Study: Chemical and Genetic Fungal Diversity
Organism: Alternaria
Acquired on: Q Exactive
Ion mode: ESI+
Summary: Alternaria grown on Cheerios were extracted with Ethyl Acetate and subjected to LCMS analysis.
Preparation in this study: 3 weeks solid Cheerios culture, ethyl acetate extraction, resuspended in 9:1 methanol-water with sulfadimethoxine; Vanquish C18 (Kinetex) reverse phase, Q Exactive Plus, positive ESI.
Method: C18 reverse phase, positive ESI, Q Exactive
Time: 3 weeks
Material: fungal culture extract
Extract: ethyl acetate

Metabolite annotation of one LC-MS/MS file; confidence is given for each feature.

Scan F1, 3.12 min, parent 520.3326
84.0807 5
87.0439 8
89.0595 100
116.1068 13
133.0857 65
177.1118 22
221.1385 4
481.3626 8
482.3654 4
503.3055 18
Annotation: Composition C22H50NO12+; not identified further. Class: Organooxygen compounds.

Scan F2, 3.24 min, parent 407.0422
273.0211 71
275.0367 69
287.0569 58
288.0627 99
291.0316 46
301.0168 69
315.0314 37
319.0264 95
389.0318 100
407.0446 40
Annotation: Tentative composition C18H15O9S+.

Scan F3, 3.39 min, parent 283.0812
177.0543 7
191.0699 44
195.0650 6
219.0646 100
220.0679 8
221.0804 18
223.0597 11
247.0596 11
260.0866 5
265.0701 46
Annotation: Assigned ions: 265.0701 C13H13O6+, 247.0596 C13H11O5+, 223.0597 C11H11O5+, 221.0804 C12H13O4+, 219.0646 C12H11O4+, 191.0699 C11H11O3+. Ion C13H15O7+, likely [M+H]+ of C13H14O7; structure open.

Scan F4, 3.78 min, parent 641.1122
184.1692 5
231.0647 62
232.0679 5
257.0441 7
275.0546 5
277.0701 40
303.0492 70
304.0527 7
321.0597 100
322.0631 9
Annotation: Composition C30H25O16+; not identified further.

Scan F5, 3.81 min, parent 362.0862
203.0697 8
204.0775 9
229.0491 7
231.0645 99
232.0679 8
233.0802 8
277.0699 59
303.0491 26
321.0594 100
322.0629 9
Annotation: Assigned ions: 321.0594 C15H13O8+, 303.0491 C15H11O7+, 277.0699 C14H13O6+, 233.0802 C13H13O4+, 231.0645 C13H11O4+, 203.0697 C12H11O3+. Tentative composition C17H16NO8+.
